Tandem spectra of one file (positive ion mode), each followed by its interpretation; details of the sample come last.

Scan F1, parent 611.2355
86.080 (12%)
101.052 (6%) C4H6FN2+
120.058 (11%)
169.102 (24%)
174.033 (7%)
195.077 (7%)
197.092 (28%)
217.094 (8%)
245.069 (100%) C16H9N2O+
246.072 (13%)
296.143 (18%)
342.118 (8%)
395.193 (11%)
583.215 (14%)
ID: Formula only (level 4): C33H33F3N2O6, [M+H]+. tR 2.8 min.

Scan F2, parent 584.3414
98.096 (8%) C6H12N+
195.112 (5%) C10H15N2O2+
197.164 (9%) C11H21N2O+
225.159 (8%) C12H21N2O2+
229.155 (10%) C11H21N2O3+
230.113 (13%) C9H16N3O4+
245.118 (7%) C15H17O3+
263.138 (32%) C14H19N2O3+
264.140 (6%)
326.211 (5%) C21H28NO2+
344.181 (8%)
360.191 (100%)
361.195 (18%)
474.744 (5%)
ID: C31H46N5O6+; most likely C31H45N5O6 as [M+H]+. No structure assigned. Class: Polypeptides. tR 3.0 min.

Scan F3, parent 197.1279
91.054 (2%) C7H7+
100.076 (1%) C5H10NO+ (C5H7NO lost)
110.057 (2%)
121.076 (4%) C7H9N2+ (C3H8O2 lost)
124.110 (2%) C8H14N+ (C2H3NO2 lost)
139.087 (2%) C7H11N2O+ (C3H6O lost)
143.071 (2%)
152.106 (3%) C9H14NO+ (CH3NO lost)
154.072 (5%)
169.133 (5%) C9H17N2O+ (CO lost)
180.099 (1%)
183.091 (3%)
184.097 (2%)
197.128 (100%) precursor
ID: Tentative composition C10H17N2O2+. tR 3.3 min.

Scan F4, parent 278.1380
99.082 (5%) C6H11O+
120.081 (100%) C8H10N+
121.083 (6%)
131.050 (4%)
166.085 (29%) C9H12NO2+
166.105 (6%)
176.022 (4%)
201.054 (5%) C12H9O3+ (C3H11NO lost)
204.137 (5%) C13H18NO+ (C2H2O3 lost)
223.074 (4%)
231.151 (5%)
232.135 (12%)
253.099 (5%)
ID: C15H20NO4+; most likely C15H19NO4 as [M+H]+. No structure assigned. Class: Carboxylic acids and derivatives. tR 3.4 min.

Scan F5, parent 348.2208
75.022 (8%)
95.086 (6%) C7H11+
103.039 (6%) C4H7O3+
149.030 (6%)
159.092 (6%)
166.054 (100%) C5H12NO3S+
208.211 (17%)
233.084 (6%) C10H17O4S+
238.211 (7%)
245.105 (7%)
274.219 (6%) C15H32NOS+ (C2H2O3 lost)
284.223 (67%) C16H30NO3+ (CH4OS lost)
285.227 (9%)
326.095 (6%)
ID: C17H34NO4S+; most likely C17H33NO4S as [M+H]+. No structure assigned. Class: Carboxylic acids and derivatives. tR 3.8 min.
Possible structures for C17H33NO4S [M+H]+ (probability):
  2-(dodecanoylamino)-4-methylsulfinylbutanoic acid, CCCCCCCCCCCC(=O)NC(CCS(C)=O)C(=O)O (in silico) 15%
  other 85%

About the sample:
Source: Escherichia coli
Mass spectrometer: maXis 4G
Preparation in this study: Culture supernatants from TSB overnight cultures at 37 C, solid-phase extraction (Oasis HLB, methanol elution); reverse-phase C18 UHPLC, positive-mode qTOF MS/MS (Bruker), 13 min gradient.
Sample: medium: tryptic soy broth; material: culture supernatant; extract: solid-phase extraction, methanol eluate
Project: AMG Bloom Attack
Repository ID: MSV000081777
